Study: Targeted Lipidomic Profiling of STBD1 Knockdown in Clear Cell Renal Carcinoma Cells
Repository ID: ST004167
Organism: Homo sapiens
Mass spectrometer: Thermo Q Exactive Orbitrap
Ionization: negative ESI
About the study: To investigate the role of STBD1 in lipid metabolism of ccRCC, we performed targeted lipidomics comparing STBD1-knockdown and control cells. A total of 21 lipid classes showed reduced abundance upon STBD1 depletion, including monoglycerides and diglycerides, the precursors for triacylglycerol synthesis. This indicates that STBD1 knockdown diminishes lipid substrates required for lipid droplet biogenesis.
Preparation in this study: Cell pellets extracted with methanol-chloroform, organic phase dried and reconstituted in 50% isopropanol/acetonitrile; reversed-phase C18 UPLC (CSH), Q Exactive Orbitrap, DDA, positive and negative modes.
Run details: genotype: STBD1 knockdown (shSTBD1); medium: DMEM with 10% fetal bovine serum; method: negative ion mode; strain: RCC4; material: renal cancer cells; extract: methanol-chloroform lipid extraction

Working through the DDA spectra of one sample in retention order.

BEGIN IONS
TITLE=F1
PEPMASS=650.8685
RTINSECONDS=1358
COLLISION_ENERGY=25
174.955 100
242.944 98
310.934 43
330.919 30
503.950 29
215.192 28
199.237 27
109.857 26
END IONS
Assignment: Unknown.

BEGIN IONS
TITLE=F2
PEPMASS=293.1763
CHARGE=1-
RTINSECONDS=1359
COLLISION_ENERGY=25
236.105 100 C13H16O4-•
221.155 47 C14H21O2- (C3H4O2 lost)
293.177 28 precursor
220.146 21 C14H20O2-•
181.010 13
249.186 12 C16H25O2- (CO2 lost)
118.039 12
END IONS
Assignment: Likely formula C17H26O4 ([M-H]-, ion C17H25O4-).
Chance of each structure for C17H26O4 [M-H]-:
36% CC(C)(C)C1=CC(O)(CCC(=O)O)C=C(C(C)(C)C)C1=O
4% CCOC(=O)C1=CC(O)(C(C)(C)C)C(=O)C(C(C)(C)C)=C1
4% (3,5-ditert-butyl-4-hydroxyphenyl) 3-hydroxypropanoate, CC(C)(C)c1cc(OC(=O)CCO)cc(C(C)(C)C)c1O
56% something else

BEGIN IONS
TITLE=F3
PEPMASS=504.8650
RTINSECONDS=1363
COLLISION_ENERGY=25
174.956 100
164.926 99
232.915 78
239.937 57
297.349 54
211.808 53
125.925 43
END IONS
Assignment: Not annotated.

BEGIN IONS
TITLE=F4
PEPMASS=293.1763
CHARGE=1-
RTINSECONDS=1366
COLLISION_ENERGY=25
236.105 100 C13H16O4-•
221.155 65 C14H21O2- (C3H4O2 lost)
293.177 25 precursor
220.146 14 C14H20O2-•
193.159 11 C13H21O-
175.868 9
END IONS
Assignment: Likely formula C17H26O4 ([M-H]-, ion C17H25O4-).
Chance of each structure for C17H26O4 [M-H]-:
5% CC(C)(C)C1=CC(O)(CCC(=O)O)C=C(C(C)(C)C)C1=O
4% CCOC(=O)C1=CC(O)(C(C)(C)C)C(=O)C(C(C)(C)C)=C1
4% CCOC(=O)c1cc(O)c(C(C)(C)C)c(C(C)(C)C)c1O (in silico)
87% something else

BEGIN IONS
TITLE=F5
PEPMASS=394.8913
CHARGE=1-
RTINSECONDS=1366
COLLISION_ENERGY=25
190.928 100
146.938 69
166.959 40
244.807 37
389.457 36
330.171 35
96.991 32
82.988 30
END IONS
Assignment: No confident match or formula.

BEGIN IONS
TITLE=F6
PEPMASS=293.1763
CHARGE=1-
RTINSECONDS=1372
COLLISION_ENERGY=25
236.106 100 C13H16O4-•
221.155 73 C14H21O2- (C3H4O2 lost)
293.176 29 precursor
220.146 21 C14H20O2-•
193.160 12 C13H21O-
77.074 12
273.337 10
106.969 10
END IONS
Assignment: Likely formula C17H26O4 ([M-H]-, ion C17H25O4-).
Chance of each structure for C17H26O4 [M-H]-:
36% CC(C)(C)C1=CC(O)(CCC(=O)O)C=C(C(C)(C)C)C1=O
4% CCOC(=O)C1=CC(O)(C(C)(C)C)C(=O)C(C(C)(C)C)=C1
4% (3,5-ditert-butyl-4-hydroxyphenyl) 3-hydroxypropanoate, CC(C)(C)c1cc(OC(=O)CCO)cc(C(C)(C)C)c1O
56% something else

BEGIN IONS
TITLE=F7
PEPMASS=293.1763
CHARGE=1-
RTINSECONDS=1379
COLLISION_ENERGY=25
236.106 100 C13H16O4-•
221.155 58 C14H21O2- (C3H4O2 lost)
293.176 20 precursor
220.147 18 C14H20O2-•
183.010 10
166.962 8
END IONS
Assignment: Likely formula C17H26O4 ([M-H]-, ion C17H25O4-).
Chance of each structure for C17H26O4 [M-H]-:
37% CC(C)(C)C1=CC(O)(CCC(=O)O)C=C(C(C)(C)C)C1=O
4% CCOC(=O)C1=CC(O)(C(C)(C)C)C(=O)C(C(C)(C)C)=C1
4% (3,5-ditert-butyl-4-hydroxyphenyl) 3-hydroxypropanoate, CC(C)(C)c1cc(OC(=O)CCO)cc(C(C)(C)C)c1O
55% something else

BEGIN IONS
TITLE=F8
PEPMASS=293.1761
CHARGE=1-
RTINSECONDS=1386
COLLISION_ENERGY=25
236.106 100 C13H16O4-•
221.154 76 C14H21O2- (C3H4O2 lost)
293.177 34 precursor
220.147 26 C14H20O2-•
193.159 22 C13H21O-
240.961 12
94.984 10
END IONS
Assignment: The ion is C17H25O4-.

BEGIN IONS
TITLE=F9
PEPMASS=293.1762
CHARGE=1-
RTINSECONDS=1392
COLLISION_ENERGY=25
236.105 100 C13H16O4-•
221.154 81 C14H21O2- (C3H4O2 lost)
293.177 21 precursor
193.159 11 C13H21O-
END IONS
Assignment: Likely formula C17H26O4 ([M-H]-, ion C17H25O4-).

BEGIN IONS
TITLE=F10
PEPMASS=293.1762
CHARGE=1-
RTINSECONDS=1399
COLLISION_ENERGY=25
236.105 100 C13H16O4-•
221.154 66 C14H21O2- (C3H4O2 lost)
293.176 24 precursor
220.147 14 C14H20O2-•
167.215 11
119.959 9
END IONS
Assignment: Likely formula C17H26O4 ([M-H]-, ion C17H25O4-).
Chance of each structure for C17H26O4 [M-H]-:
37% CC(C)(C)C1=CC(O)(CCC(=O)O)C=C(C(C)(C)C)C1=O
4% CCOC(=O)C1=CC(O)(C(C)(C)C)C(=O)C(C(C)(C)C)=C1
4% (3,5-ditert-butyl-4-hydroxyphenyl) 3-hydroxypropanoate, CC(C)(C)c1cc(OC(=O)CCO)cc(C(C)(C)C)c1O
55% something else

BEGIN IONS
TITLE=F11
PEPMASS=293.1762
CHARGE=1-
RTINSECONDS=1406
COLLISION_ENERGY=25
236.105 100 C13H16O4-•
221.155 66 C14H21O2- (C3H4O2 lost)
293.176 22 precursor
220.147 18 C14H20O2-•
END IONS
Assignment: Likely formula C17H26O4 ([M-H]-, ion C17H25O4-).
Chance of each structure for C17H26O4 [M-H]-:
37% CC(C)(C)C1=CC(O)(CCC(=O)O)C=C(C(C)(C)C)C1=O
4% CCOC(=O)C1=CC(O)(C(C)(C)C)C(=O)C(C(C)(C)C)=C1
4% (3,5-ditert-butyl-4-hydroxyphenyl) 3-hydroxypropanoate, CC(C)(C)c1cc(OC(=O)CCO)cc(C(C)(C)C)c1O
55% something else

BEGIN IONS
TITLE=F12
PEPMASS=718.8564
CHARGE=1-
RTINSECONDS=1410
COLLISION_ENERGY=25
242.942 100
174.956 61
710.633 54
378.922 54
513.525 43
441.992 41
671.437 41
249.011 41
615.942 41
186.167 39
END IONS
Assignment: Not annotated.

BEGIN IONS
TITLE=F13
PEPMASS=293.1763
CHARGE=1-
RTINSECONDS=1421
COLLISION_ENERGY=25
236.105 100 C13H16O4-•
221.154 69 C14H21O2- (C3H4O2 lost)
293.176 35 precursor
193.160 14 C13H21O-
117.156 14
220.147 14 C14H20O2-•
249.188 13
142.127 12
END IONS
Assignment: Likely formula C17H26O4 ([M-H]-, ion C17H25O4-).
Chance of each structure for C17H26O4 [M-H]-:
36% CC(C)(C)C1=CC(O)(CCC(=O)O)C=C(C(C)(C)C)C1=O
4% CCOC(=O)C1=CC(O)(C(C)(C)C)C(=O)C(C(C)(C)C)=C1
4% (3,5-ditert-butyl-4-hydroxyphenyl) 3-hydroxypropanoate, CC(C)(C)c1cc(OC(=O)CCO)cc(C(C)(C)C)c1O
56% something else

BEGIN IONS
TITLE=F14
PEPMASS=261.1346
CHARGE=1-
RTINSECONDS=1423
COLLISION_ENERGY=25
187.097 100 C9H15O4- (C3H6O2 lost)
261.134 66 precursor
125.096 34 C8H13O-
231.203 23
END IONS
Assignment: The ion is C12H21O6-.

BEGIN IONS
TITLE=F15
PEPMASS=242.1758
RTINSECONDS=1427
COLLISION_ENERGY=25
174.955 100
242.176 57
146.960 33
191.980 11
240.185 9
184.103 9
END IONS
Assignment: Unassigned.

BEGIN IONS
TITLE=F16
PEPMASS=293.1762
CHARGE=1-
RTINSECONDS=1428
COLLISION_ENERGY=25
236.106 100 C13H16O4-•
221.154 98 C14H21O2- (C3H4O2 lost)
220.146 32 C14H20O2-•
293.177 27 precursor
250.869 12
86.074 11
END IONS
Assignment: The ion is C17H25O4-.

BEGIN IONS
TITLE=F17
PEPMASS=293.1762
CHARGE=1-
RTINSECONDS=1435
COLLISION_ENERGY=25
236.105 100 C13H16O4-•
221.155 76 C14H21O2- (C3H4O2 lost)
293.176 34 precursor
220.147 28 C14H20O2-•
193.159 12 C13H21O-
88.997 10
107.979 9
106.098 9
END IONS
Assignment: The ion is C17H25O4-.
